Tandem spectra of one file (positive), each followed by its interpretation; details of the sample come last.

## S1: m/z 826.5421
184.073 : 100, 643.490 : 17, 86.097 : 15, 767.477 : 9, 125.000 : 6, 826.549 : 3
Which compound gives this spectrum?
[M+H]+ of PC 40:10, C48H76NO8P (rule-based lipid annotation). Sum composition; the individual chains are not resolved. Retention 8.8 min.
Peak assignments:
  86.097 C5H12N+
  125.000 C2H6O4P+
  643.490 C47H63O+

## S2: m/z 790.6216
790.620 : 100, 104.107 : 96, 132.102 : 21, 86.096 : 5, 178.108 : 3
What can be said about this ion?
The ion is C47H84NO8+. Retention 10.3 min.
Peak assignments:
  86.096 C5H12N+
  104.107 C5H14NO+
  132.102 C6H14NO2+
  790.620 C47H84NO8+ precursor

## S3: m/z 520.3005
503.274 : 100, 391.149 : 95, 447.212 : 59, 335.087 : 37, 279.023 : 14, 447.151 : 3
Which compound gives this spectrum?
No annotation. Retention 9.3 min.

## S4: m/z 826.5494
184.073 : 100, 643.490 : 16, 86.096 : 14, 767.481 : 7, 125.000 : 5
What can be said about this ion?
Unknown. Retention 8.8 min.

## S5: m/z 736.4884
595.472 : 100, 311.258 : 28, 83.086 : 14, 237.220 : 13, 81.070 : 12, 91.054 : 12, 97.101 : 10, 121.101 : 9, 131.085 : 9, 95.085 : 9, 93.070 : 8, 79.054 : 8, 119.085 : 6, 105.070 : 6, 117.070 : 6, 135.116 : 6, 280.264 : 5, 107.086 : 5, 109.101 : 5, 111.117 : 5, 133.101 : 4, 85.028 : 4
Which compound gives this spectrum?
PE 36:6, C41H70NO8P, [M+H]+; phosphatidylethanolamine by its class-specific fragments. Retention 9.9 min.
Peak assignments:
  79.054 C6H7+
  81.070 C6H9+
  83.086 C6H11+
  85.028 C4H5O2+
  91.054 C7H7+
  93.070 C7H9+
  95.085 C7H11+
  97.101 C7H13+
  105.070 C8H9+
  107.086 C8H11+
  109.101 C8H13+
  111.117 C8H15+
  117.070 C9H9+
  119.085 C9H11+
  121.101 C9H13+
  131.085 C10H11+
  133.101 C10H13+
  135.116 C10H15+
  237.220 C16H29O+
  280.264 C18H34NO+
  311.258 C19H35O3+
  595.472 C39H63O4+

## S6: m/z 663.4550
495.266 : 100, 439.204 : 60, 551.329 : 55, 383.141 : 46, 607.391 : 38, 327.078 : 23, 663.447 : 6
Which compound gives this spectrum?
[M+H]+ of Tris(2,4-di-tert-butylphenyl)phosphate (C42H63O4P); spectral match. CC(C)(C)c1ccc(OP(=O)(Oc2ccc(C(C)(C)C)cc2C(C)(C)C)Oc2ccc(C(C)(C)C)cc2C(C)(C)C)c(C(C)(C)C)c1. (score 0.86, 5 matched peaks). Retention 11.7 min.
Peak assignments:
  383.141 C22H24O4P+
  439.204 C26H32O4P+
  495.266 C30H40O4P+
  551.329 C34H48O4P+
  607.391 C38H56O4P+ loss of C4H8
  663.447 C42H64O4P+ precursor

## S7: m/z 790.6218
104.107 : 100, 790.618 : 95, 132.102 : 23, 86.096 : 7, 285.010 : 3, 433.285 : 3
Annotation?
The ion is C47H84NO8+. Class: Glycerolipids. Retention 10.4 min.
Peak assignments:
  86.096 C5H12N+
  104.107 C5H14NO+
  132.102 C6H14NO2+
  790.618 C47H84NO8+ precursor

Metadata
Source: Tunicata
MS platform: Q Exactive
Preparation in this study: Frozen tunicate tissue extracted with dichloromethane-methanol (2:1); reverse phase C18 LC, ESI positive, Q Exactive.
Strain: Didemnum sp - Yellow
Method: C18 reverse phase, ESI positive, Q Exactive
Extract: dichloromethane-methanol (2:1)
Material: tunicate tissue
Data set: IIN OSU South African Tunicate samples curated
